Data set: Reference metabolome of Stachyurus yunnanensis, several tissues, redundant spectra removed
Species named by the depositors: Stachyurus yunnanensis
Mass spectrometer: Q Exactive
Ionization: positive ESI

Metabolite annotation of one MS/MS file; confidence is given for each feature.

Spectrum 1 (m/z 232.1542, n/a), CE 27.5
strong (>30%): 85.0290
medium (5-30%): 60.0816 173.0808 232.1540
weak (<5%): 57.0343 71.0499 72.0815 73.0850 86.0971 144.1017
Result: C11H22NO4, seen as [M]+: CAR 4:0. The spectrum gives chain length, not branching or attachment site.
Assigned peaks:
232.1540 C11H22NO4+ (precursor)
173.0808 C8H13O4+ loss of C3H9N
144.1017 C7H14NO2+ loss of C4H8O2
85.0290 C4H5O2+ loss of C7H17NO2
71.0499 C4H7O+ loss of C7H15NO3
60.0816 C3H10N+ loss of C8H12O4
57.0343 C3H5O+ loss of C8H17NO3

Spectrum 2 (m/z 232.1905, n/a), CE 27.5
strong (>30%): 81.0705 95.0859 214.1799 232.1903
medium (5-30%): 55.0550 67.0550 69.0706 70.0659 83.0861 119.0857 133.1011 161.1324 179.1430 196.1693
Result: Composition C12H26NO3+; not identified further. Confidence 0.97.
Assigned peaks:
232.1903 C12H26NO3+ (precursor)
214.1799 C12H24NO2+ loss of H2O
196.1693 C12H22NO+ loss of 2 H2O
179.1430 C12H19O+ loss of 2 H2O + NH3
161.1324 C12H17+ loss of H9NO3
133.1011 C10H13+ loss of C2H13NO3
119.0857 C9H11+ loss of C3H15NO3
95.0859 C7H11+ loss of C5H15NO3
83.0861 C6H11+ loss of C6H15NO3
81.0705 C6H9+ loss of C6H17NO3
70.0659 C4H8N+ loss of C8H18O3
69.0706 C5H9+ loss of C7H17NO3
67.0550 C5H7+ loss of C7H19NO3
55.0550 C4H7+ loss of C8H19NO3

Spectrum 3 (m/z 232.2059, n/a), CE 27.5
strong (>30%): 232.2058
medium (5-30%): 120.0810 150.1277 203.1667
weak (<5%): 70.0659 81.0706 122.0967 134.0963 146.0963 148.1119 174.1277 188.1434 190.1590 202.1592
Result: Composition C16H26N+; not identified further. Confidence 0.98.
Assigned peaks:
232.2058 C16H26N+ (precursor)
203.1667 C14H21N+•
202.1592 C14H20N+ loss of C2H6
190.1590 C13H20N+ loss of C3H6
188.1434 C13H18N+ loss of C3H8
174.1277 C12H16N+ loss of C4H10
150.1277 C10H16N+ loss of C6H10
148.1119 C10H14N+ loss of C6H12
146.0963 C10H12N+ loss of C6H14
134.0963 C9H12N+ loss of C7H14
122.0967 C8H12N+ loss of C8H14
120.0810 C8H10N+ loss of C8H16
81.0706 C6H9+ loss of C10H17N
70.0659 C4H8N+ loss of C12H18

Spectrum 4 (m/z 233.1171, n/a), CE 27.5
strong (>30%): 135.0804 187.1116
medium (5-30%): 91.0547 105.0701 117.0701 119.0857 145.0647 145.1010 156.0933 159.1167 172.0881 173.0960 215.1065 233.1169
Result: Composition C14H17O3+; not identified further. Confidence 1.00.
Assigned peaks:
233.1169 C14H17O3+ (precursor)
215.1065 C14H15O2+ loss of H2O
187.1116 C13H15O+ loss of CH2O2
173.0960 C12H13O+ loss of C2H4O2
172.0881 C12H12O+•
159.1167 C12H15+ loss of C2H2O3
145.1010 C11H13+ loss of C3H4O3
145.0647 C10H9O+ loss of C4H8O2
135.0804 C9H11O+ loss of C5H6O2
119.0857 C9H11+ loss of C5H6O3
117.0701 C9H9+ loss of C5H8O3
105.0701 C8H9+ loss of C6H8O3
91.0547 C7H7+ loss of C7H10O3

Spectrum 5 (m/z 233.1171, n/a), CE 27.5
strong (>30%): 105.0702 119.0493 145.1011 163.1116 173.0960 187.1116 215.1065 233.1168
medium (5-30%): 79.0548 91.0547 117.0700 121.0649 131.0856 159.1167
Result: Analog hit: artemisinin | CC1CCC2C(C)C(=O)OC3OC4(C)CCC1C32OO4 | [M+H-2H2O]+ | delta -14.0157 | -CH2. Ion formula C14H17O3+. The scaffold is a hypothesis.
Assigned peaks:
233.1168 C14H17O3+ (precursor)
215.1065 C14H15O2+ loss of H2O
187.1116 C13H15O+ loss of CH2O2
173.0960 C12H13O+ loss of C2H4O2
163.1116 C11H15O+ loss of C3H2O2
159.1167 C12H15+ loss of C2H2O3
145.1011 C11H13+ loss of C3H4O3
131.0856 C10H11+ loss of C4H6O3
121.0649 C8H9O+ loss of C6H8O2
119.0493 C8H7O+ loss of C6H10O2
117.0700 C9H9+ loss of C5H8O3
105.0702 C8H9+ loss of C6H8O3
91.0547 C7H7+ loss of C7H10O3
79.0548 C6H7+ loss of C8H10O3

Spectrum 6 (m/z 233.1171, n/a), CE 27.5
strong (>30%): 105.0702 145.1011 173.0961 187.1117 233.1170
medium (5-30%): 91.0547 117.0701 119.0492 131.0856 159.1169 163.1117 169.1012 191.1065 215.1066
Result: Level 3: related to the [M+H-2H2O]+ ion of Dihydroartemisinin, CC1CCC2C(C)C(O)OC3OC4(C)CCC1C32OO4, with -CH4 (-16.0313 Da). That gives C14H17O3+. The link is tentative.
Assigned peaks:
233.1170 C14H17O3+ (precursor)
215.1066 C14H15O2+ loss of H2O
191.1065 C12H15O2+ loss of C2H2O
187.1117 C13H15O+ loss of CH2O2
173.0961 C12H13O+ loss of C2H4O2
169.1012 C13H13+ loss of CH2O2 + H2O
163.1117 C11H15O+ loss of C3H2O2
159.1169 C12H15+ loss of C2H2O3
145.1011 C11H13+ loss of C3H4O3
131.0856 C10H11+ loss of C4H6O3
119.0492 C8H7O+ loss of C6H10O2
117.0701 C9H9+ loss of C5H8O3
105.0702 C8H9+ loss of C6H8O3
91.0547 C7H7+ loss of C7H10O3

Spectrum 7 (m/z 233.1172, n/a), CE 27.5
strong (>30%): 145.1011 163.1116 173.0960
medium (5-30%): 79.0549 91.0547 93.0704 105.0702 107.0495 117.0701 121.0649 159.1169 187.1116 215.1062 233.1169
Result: Composition C14H17O3+; not identified further. Confidence 1.00.
Assigned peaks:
233.1169 C14H17O3+ (precursor)
215.1062 C14H15O2+ loss of H2O
187.1116 C13H15O+ loss of CH2O2
173.0960 C12H13O+ loss of C2H4O2
163.1116 C11H15O+ loss of C3H2O2
159.1169 C12H15+ loss of C2H2O3
145.1011 C11H13+ loss of C3H4O3
121.0649 C8H9O+ loss of C6H8O2
117.0701 C9H9+ loss of C5H8O3
107.0495 C7H7O+ loss of C7H10O2
105.0702 C8H9+ loss of C6H8O3
93.0704 C7H9+ loss of C7H8O3
91.0547 C7H7+ loss of C7H10O3
79.0549 C6H7+ loss of C8H10O3

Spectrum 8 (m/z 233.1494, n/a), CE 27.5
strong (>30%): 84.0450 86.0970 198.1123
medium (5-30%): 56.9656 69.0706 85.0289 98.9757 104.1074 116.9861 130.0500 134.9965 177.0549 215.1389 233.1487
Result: C10H21N2O4+; most likely C10H20N2O4 as [M+H]+. No structure assigned. Confidence 0.82.
Assigned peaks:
233.1487 C10H21N2O4+ (precursor)
215.1389 C10H19N2O3+ loss of H2O
198.1123 C10H16NO3+ loss of H2O + NH3
130.0500 C5H8NO3+ loss of C5H13NO
104.1074 C5H14NO+ loss of C5H7NO3
86.0970 C5H12N+ loss of C5H9NO4
85.0289 C4H5O2+ loss of C6H16N2O2
84.0450 C4H6NO+ loss of C6H15NO3
69.0706 C5H9+ loss of C5H12N2O4

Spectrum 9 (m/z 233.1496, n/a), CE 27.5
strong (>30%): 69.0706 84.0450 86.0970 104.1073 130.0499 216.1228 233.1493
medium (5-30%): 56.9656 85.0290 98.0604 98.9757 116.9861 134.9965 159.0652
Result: C10H21N2O4+; most likely C10H20N2O4 as [M+H]+. No structure assigned. Confidence 0.96.
Assigned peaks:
233.1493 C10H21N2O4+ (precursor)
216.1228 C10H18NO4+ loss of NH3
159.0652 C7H11O4+ loss of C3H10N2
130.0499 C5H8NO3+ loss of C5H13NO
104.1073 C5H14NO+ loss of C5H7NO3
98.0604 C5H8NO+ loss of C5H13NO3
86.0970 C5H12N+ loss of C5H9NO4
85.0290 C4H5O2+ loss of C6H16N2O2
84.0450 C4H6NO+ loss of C6H15NO3
69.0706 C5H9+ loss of C5H12N2O4

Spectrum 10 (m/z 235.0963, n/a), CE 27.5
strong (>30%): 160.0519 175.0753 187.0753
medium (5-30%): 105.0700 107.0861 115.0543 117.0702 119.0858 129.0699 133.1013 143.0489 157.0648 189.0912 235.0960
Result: Composition C13H15O4+; not identified further. Confidence 1.00.
Assigned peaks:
235.0960 C13H15O4+ (precursor)
189.0912 C12H13O2+ loss of CH2O2
187.0753 C12H11O2+ loss of CH4O2
175.0753 C11H11O2+ loss of C2H4O2
160.0519 C10H8O2+•
157.0648 C11H9O+ loss of C2H6O3
143.0489 C10H7O+ loss of C3H8O3
133.1013 C10H13+ loss of C3H2O4
129.0699 C10H9+ loss of C3H6O4
119.0858 C9H11+ loss of C4H4O4
117.0702 C9H9+ loss of C4H6O4
115.0543 C9H7+ loss of C4H8O4
107.0861 C8H11+ loss of C5H4O4
105.0700 C8H9+ loss of C5H6O4

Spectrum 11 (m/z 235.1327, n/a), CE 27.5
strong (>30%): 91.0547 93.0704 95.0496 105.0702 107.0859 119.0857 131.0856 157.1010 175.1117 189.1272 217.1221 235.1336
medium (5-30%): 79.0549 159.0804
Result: Composition C14H19O3+; not identified further. Confidence 1.00.
Assigned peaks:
235.1336 C14H19O3+ (precursor)
217.1221 C14H17O2+ loss of H2O
189.1272 C13H17O+ loss of CH2O2
175.1117 C12H15O+ loss of C2H4O2
159.0804 C11H11O+ loss of C3H8O2
157.1010 C12H13+ loss of C2H6O3
131.0856 C10H11+ loss of C4H8O3
119.0857 C9H11+ loss of C5H8O3
107.0859 C8H11+ loss of C6H8O3
105.0702 C8H9+ loss of C6H10O3
95.0496 C6H7O+ loss of C8H12O2
93.0704 C7H9+ loss of C7H10O3
91.0547 C7H7+ loss of C7H12O3
79.0549 C6H7+ loss of C8H12O3

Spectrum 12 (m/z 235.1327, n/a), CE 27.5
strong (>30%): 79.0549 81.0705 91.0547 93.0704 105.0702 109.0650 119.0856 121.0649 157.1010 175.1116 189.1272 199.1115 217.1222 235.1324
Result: Composition C14H19O3+; not identified further. Confidence 1.00.
Assigned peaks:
235.1324 C14H19O3+ (precursor)
217.1222 C14H17O2+ loss of H2O
199.1115 C14H15O+ loss of 2 H2O
189.1272 C13H17O+ loss of CH2O2
175.1116 C12H15O+ loss of C2H4O2
157.1010 C12H13+ loss of C2H6O3
121.0649 C8H9O+ loss of C6H10O2
119.0856 C9H11+ loss of C5H8O3
109.0650 C7H9O+ loss of C7H10O2
105.0702 C8H9+ loss of C6H10O3
93.0704 C7H9+ loss of C7H10O3
91.0547 C7H7+ loss of C7H12O3
81.0705 C6H9+ loss of C8H10O3
79.0549 C6H7+ loss of C8H12O3

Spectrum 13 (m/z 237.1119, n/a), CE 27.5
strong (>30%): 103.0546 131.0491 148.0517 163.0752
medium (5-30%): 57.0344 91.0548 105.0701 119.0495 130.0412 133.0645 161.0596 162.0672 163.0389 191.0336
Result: Composition C13H17O4+; not identified further. Confidence 1.00.
Assigned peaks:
163.0752 C10H11O2+ loss of C3H6O2
163.0389 C9H7O3+ loss of C4H10O
161.0596 C10H9O2+ loss of C3H8O2
148.0517 C9H8O2+•
133.0645 C9H9O+ loss of C4H8O3
131.0491 C9H7O+ loss of C4H10O3
130.0412 C9H6O+•
119.0495 C8H7O+ loss of C5H10O3
105.0701 C8H9+ loss of C5H8O4
103.0546 C8H7+ loss of C5H10O4
91.0548 C7H7+ loss of C6H10O4
57.0344 C3H5O+ loss of C10H12O3

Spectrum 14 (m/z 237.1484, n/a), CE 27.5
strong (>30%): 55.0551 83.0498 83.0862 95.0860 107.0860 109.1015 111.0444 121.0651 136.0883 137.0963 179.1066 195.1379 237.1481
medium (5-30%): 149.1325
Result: Composition C14H21O3+; not identified further. Confidence 1.00.
Assigned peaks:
237.1481 C14H21O3+ (precursor)
195.1379 C12H19O2+ loss of C2H2O
179.1066 C11H15O2+ loss of C3H6O
149.1325 C11H17+ loss of C3H4O3
137.0963 C9H13O+ loss of C5H8O2
136.0883 C9H12O+•
121.0651 C8H9O+ loss of C6H12O2
111.0444 C6H7O2+ loss of C8H14O
109.1015 C8H13+ loss of C6H8O3
107.0860 C8H11+ loss of C6H10O3
95.0860 C7H11+ loss of C7H10O3
83.0862 C6H11+ loss of C8H10O3
83.0498 C5H7O+ loss of C9H14O2
55.0551 C4H7+ loss of C10H14O3

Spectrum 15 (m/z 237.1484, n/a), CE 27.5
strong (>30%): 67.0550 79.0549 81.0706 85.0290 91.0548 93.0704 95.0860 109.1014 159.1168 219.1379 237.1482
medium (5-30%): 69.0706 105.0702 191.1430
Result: Composition C14H21O3+; not identified further. Confidence 1.00.
Assigned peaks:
237.1482 C14H21O3+ (precursor)
219.1379 C14H19O2+ loss of H2O
191.1430 C13H19O+ loss of CH2O2
159.1168 C12H15+ loss of C2H6O3
109.1014 C8H13+ loss of C6H8O3
105.0702 C8H9+ loss of C6H12O3
95.0860 C7H11+ loss of C7H10O3
93.0704 C7H9+ loss of C7H12O3
91.0548 C7H7+ loss of C7H14O3
85.0290 C4H5O2+ loss of C10H16O
81.0706 C6H9+ loss of C8H12O3
79.0549 C6H7+ loss of C8H14O3
69.0706 C5H9+ loss of C9H12O3
67.0550 C5H7+ loss of C9H14O3

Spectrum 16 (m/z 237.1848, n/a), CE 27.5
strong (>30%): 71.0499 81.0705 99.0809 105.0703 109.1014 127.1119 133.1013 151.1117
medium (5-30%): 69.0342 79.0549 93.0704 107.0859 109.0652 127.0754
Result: Composition C15H25O2+; not identified further. Confidence 1.00.
Assigned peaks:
151.1117 C10H15O+ loss of C5H10O
133.1013 C10H13+ loss of C5H12O2
127.1119 C8H15O+ loss of C7H10O
127.0754 C7H11O2+ loss of C8H14
109.1014 C8H13+ loss of C7H12O2
109.0652 C7H9O+ loss of C8H16O
107.0859 C8H11+ loss of C7H14O2
105.0703 C8H9+ loss of C7H16O2
99.0809 C6H11O+ loss of C9H14O
93.0704 C7H9+ loss of C8H16O2
81.0705 C6H9+ loss of C9H16O2
79.0549 C6H7+ loss of C9H18O2
71.0499 C4H7O+ loss of C11H18O
69.0342 C4H5O+ loss of C11H20O

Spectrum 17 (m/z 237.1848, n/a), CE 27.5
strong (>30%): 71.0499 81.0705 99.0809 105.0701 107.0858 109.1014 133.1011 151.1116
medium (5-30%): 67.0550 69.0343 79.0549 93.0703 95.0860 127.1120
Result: Composition C15H25O2+; not identified further. Confidence 1.00.
Assigned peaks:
151.1116 C10H15O+ loss of C5H10O
133.1011 C10H13+ loss of C5H12O2
127.1120 C8H15O+ loss of C7H10O
109.1014 C8H13+ loss of C7H12O2
107.0858 C8H11+ loss of C7H14O2
105.0701 C8H9+ loss of C7H16O2
99.0809 C6H11O+ loss of C9H14O
95.0860 C7H11+ loss of C8H14O2
93.0703 C7H9+ loss of C8H16O2
81.0705 C6H9+ loss of C9H16O2
79.0549 C6H7+ loss of C9H18O2
71.0499 C4H7O+ loss of C11H18O
69.0343 C4H5O+ loss of C11H20O
67.0550 C5H7+ loss of C10H18O2

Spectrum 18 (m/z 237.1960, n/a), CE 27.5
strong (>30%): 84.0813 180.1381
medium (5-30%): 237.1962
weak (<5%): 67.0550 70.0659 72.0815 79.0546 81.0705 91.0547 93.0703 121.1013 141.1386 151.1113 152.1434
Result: C14H25N2O+; most likely C14H24N2O as [M+H]+. No structure assigned. Confidence 0.92.
Assigned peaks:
237.1962 C14H25N2O+ (precursor)
180.1381 C11H18NO+ loss of C3H7N
84.0813 C5H10N+ loss of C9H15NO

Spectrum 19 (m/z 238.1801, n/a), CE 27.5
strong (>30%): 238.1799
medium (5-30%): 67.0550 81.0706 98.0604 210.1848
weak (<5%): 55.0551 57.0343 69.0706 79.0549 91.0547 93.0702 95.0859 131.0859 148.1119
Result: Tentative composition C14H24NO2+. Confidence 0.77.
Assigned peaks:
238.1799 C14H24NO2+ (precursor)
210.1848 C13H24NO+ loss of CO
148.1119 C10H14N+ loss of C4H10O2
98.0604 C5H8NO+ loss of C9H16O
95.0859 C7H11+ loss of C7H13NO2
93.0702 C7H9+ loss of C7H15NO2
91.0547 C7H7+ loss of C7H17NO2
81.0706 C6H9+ loss of C8H15NO2
79.0549 C6H7+ loss of C8H17NO2
69.0706 C5H9+ loss of C9H15NO2
67.0550 C5H7+ loss of C9H17NO2
57.0343 C3H5O+ loss of C11H19NO
55.0551 C4H7+ loss of C10H17NO2

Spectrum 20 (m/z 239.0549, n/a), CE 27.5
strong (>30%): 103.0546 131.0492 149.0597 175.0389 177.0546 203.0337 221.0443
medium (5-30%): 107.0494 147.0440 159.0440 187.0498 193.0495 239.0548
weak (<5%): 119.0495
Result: C11H11O6+; most likely C11H10O6 as [M+H]+. No structure assigned. Confidence 0.71.
Assigned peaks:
239.0548 C11H11O6+ (precursor)
221.0443 C11H9O5+ loss of H2O
203.0337 C11H7O4+ loss of 2 H2O
193.0495 C10H9O4+ loss of CH2O2
177.0546 C10H9O3+ loss of CH2O3
175.0389 C10H7O3+ loss of CH2O2 + H2O
159.0440 C10H7O2+ loss of CH4O4
149.0597 C9H9O2+ loss of C2H2O4
147.0440 C9H7O2+ loss of C2H4O4
131.0492 C9H7O+ loss of C2H4O5
107.0494 C7H7O+ loss of C4H4O5
103.0546 C8H7+ loss of C3H4O6

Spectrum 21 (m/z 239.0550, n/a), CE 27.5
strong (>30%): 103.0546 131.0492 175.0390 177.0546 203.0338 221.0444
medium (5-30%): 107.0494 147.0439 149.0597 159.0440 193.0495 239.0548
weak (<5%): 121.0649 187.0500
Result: C11H11O6+; most likely C11H10O6 as [M+H]+. No structure assigned. Confidence 0.71.
Assigned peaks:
239.0548 C11H11O6+ (precursor)
221.0444 C11H9O5+ loss of H2O
203.0338 C11H7O4+ loss of 2 H2O
193.0495 C10H9O4+ loss of CH2O2
177.0546 C10H9O3+ loss of CH2O3
175.0390 C10H7O3+ loss of CH2O2 + H2O
159.0440 C10H7O2+ loss of CH4O4
149.0597 C9H9O2+ loss of C2H2O4
147.0439 C9H7O2+ loss of C2H4O4
131.0492 C9H7O+ loss of C2H4O5
107.0494 C7H7O+ loss of C4H4O5
103.0546 C8H7+ loss of C3H4O6

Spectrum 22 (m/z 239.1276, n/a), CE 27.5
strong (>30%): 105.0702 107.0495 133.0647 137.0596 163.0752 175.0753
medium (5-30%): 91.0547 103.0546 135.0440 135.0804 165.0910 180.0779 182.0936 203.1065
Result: C13H19O4+; most likely C13H18O4 as [M+H]+. No structure assigned. Confidence 0.99.
Chance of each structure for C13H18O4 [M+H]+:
18% 3-[3-methoxy-4-(oxiran-2-ylmethoxy)phenyl]propan-1-ol, COc1cc(CCCO)ccc1OCC1CO1
82% other
Assigned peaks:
203.1065 C13H15O2+ loss of 2 H2O
182.0936 C10H14O3+•
180.0779 C10H12O3+•
175.0753 C11H11O2+ loss of C2H8O2
165.0910 C10H13O2+ loss of C3H6O2
163.0752 C10H11O2+ loss of C3H8O2
137.0596 C8H9O2+ loss of C5H10O2
135.0804 C9H11O+ loss of C4H8O3
135.0440 C8H7O2+ loss of C5H12O2
133.0647 C9H9O+ loss of C4H10O3
107.0495 C7H7O+ loss of C6H12O3
105.0702 C8H9+ loss of C5H10O4
103.0546 C8H7+ loss of C5H12O4
91.0547 C7H7+ loss of C6H12O4

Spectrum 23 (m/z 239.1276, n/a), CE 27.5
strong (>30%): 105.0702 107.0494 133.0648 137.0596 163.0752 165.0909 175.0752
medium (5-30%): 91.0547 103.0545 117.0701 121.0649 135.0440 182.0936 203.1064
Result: C13H19O4+; most likely C13H18O4 as [M+H]+. No structure assigned. Confidence 0.99.
Chance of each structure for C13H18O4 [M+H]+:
18% 3-[3-methoxy-4-(oxiran-2-ylmethoxy)phenyl]propan-1-ol, COc1cc(CCCO)ccc1OCC1CO1
82% other
Assigned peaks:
203.1064 C13H15O2+ loss of 2 H2O
182.0936 C10H14O3+•
175.0752 C11H11O2+ loss of C2H8O2
165.0909 C10H13O2+ loss of C3H6O2
163.0752 C10H11O2+ loss of C3H8O2
137.0596 C8H9O2+ loss of C5H10O2
135.0440 C8H7O2+ loss of C5H12O2
133.0648 C9H9O+ loss of C4H10O3
121.0649 C8H9O+ loss of C5H10O3
117.0701 C9H9+ loss of C4H10O4
107.0494 C7H7O+ loss of C6H12O3
105.0702 C8H9+ loss of C5H10O4
103.0545 C8H7+ loss of C5H12O4
91.0547 C7H7+ loss of C6H12O4

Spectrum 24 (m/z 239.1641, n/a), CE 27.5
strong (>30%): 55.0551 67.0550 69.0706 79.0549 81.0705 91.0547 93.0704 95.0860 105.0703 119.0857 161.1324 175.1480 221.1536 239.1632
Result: Composition C14H23O3+; not identified further. Confidence 1.00.
Assigned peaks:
239.1632 C14H23O3+ (precursor)
221.1536 C14H21O2+ loss of H2O
175.1480 C13H19+ loss of CH2O2 + H2O
161.1324 C12H17+ loss of C2H6O3
119.0857 C9H11+ loss of C5H12O3
105.0703 C8H9+ loss of C6H14O3
95.0860 C7H11+ loss of C7H12O3
93.0704 C7H9+ loss of C7H14O3
91.0547 C7H7+ loss of C7H16O3
81.0705 C6H9+ loss of C8H14O3
79.0549 C6H7+ loss of C8H16O3
69.0706 C5H9+ loss of C9H14O3
67.0550 C5H7+ loss of C9H16O3
55.0551 C4H7+ loss of C10H16O3

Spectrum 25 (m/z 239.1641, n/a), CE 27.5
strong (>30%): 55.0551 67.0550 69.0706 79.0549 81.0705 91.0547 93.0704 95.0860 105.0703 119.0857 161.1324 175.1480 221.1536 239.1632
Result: Composition C14H23O3+; not identified further. Confidence 1.00.
Assigned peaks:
239.1632 C14H23O3+ (precursor)
221.1536 C14H21O2+ loss of H2O
175.1480 C13H19+ loss of CH2O2 + H2O
161.1324 C12H17+ loss of C2H6O3
119.0857 C9H11+ loss of C5H12O3
105.0703 C8H9+ loss of C6H14O3
95.0860 C7H11+ loss of C7H12O3
93.0704 C7H9+ loss of C7H14O3
91.0547 C7H7+ loss of C7H16O3
81.0705 C6H9+ loss of C8H14O3
79.0549 C6H7+ loss of C8H16O3
69.0706 C5H9+ loss of C9H14O3
67.0550 C5H7+ loss of C9H16O3
55.0551 C4H7+ loss of C10H16O3

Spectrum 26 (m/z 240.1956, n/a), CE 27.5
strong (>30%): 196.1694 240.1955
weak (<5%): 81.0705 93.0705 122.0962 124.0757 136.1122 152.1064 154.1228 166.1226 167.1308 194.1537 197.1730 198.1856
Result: Composition C14H26NO2+; not identified further. Confidence 0.98.
Assigned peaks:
240.1955 C14H26NO2+ (precursor)
196.1694 C12H22NO+ loss of C2H4O
166.1226 C10H16NO+ loss of C4H10O
124.0757 C7H10NO+ loss of C7H16O

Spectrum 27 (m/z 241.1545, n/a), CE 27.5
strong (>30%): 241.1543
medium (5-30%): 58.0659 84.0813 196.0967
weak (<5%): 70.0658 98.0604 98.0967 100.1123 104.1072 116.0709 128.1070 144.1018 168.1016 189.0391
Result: Composition C12H21N2O3+; not identified further. Confidence 1.00.
Chance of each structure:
30% N,N-dimethyl-prolyl-proline, C[N+]1(C)CCCC1C(=O)N1CCCC1C(=O)O as [M]+
3% CN(C)CCC=CC(=O)N1CCCC1C(=O)O as [M+H]+ (in silico)
67% other
Assigned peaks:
241.1543 C12H21N2O3+ (precursor)
196.0967 C10H14NO3+ loss of C2H7N
168.1016 C9H14NO2+ loss of C3H7NO
144.1018 C7H14NO2+ loss of C5H7NO
128.1070 C7H14NO+ loss of C5H7NO2
98.0967 C6H12N+ loss of C6H9NO3
84.0813 C5H10N+ loss of C7H11NO3
70.0658 C4H8N+ loss of C8H13NO3
58.0659 C3H8N+ loss of C9H13NO3

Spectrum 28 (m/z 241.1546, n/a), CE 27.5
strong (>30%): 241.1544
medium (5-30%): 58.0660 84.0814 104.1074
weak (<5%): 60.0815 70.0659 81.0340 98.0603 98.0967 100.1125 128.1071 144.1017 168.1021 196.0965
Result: Composition C12H21N2O3+; not identified further. Confidence 1.00.
Chance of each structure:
30% N,N-dimethyl-prolyl-proline, C[N+]1(C)CCCC1C(=O)N1CCCC1C(=O)O as [M]+
3% CN(C)CCC=CC(=O)N1CCCC1C(=O)O as [M+H]+ (in silico)
67% other
Assigned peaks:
241.1544 C12H21N2O3+ (precursor)
196.0965 C10H14NO3+ loss of C2H7N
144.1017 C7H14NO2+ loss of C5H7NO
128.1071 C7H14NO+ loss of C5H7NO2
104.1074 C5H14NO+ loss of C7H7NO2
98.0967 C6H12N+ loss of C6H9NO3
84.0814 C5H10N+ loss of C7H11NO3
70.0659 C4H8N+ loss of C8H13NO3
60.0815 C3H10N+ loss of C9H11NO3
58.0660 C3H8N+ loss of C9H13NO3

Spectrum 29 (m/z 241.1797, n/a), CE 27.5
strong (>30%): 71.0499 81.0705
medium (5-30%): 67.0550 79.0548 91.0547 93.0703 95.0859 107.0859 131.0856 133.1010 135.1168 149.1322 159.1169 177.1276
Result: C14H25O3+; most likely C14H24O3 as [M+H]+. No structure assigned. Confidence 0.87.
Chance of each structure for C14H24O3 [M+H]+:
21% methyl 12-methoxydodeca-9,11-dienoate, COC=CC=CCCCCCCCC(=O)OC
79% other
Assigned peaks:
177.1276 C12H17O+ loss of C2H8O2
159.1169 C12H15+ loss of C2H10O3
149.1322 C11H17+ loss of C3H8O3
135.1168 C10H15+ loss of C4H10O3
131.0856 C10H11+ loss of C4H14O3
107.0859 C8H11+ loss of C6H14O3
95.0859 C7H11+ loss of C7H14O3
93.0703 C7H9+ loss of C7H16O3
91.0547 C7H7+ loss of C7H18O3
81.0705 C6H9+ loss of C8H16O3
79.0548 C6H7+ loss of C8H18O3
71.0499 C4H7O+ loss of C10H18O2
67.0550 C5H7+ loss of C9H18O3

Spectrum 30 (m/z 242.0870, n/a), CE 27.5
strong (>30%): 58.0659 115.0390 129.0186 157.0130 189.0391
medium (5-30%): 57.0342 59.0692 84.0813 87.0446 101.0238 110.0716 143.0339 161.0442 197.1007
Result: Composition C7H16NO8+; not identified further. Confidence 1.00.
Assigned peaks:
189.0391 C7H9O6+ loss of 2 H2O + NH3
161.0442 C6H9O5+ loss of CH7NO3
157.0130 C6H5O5+ loss of CH11NO3
143.0339 C6H7O4+ loss of CH9NO4
129.0186 C5H5O4+ loss of C2H11NO4
115.0390 C5H7O3+ loss of C2H9NO5
101.0238 C4H5O3+ loss of C3H11NO5
87.0446 C4H7O2+ loss of C3H9NO6
57.0342 C3H5O+ loss of C4H11NO7
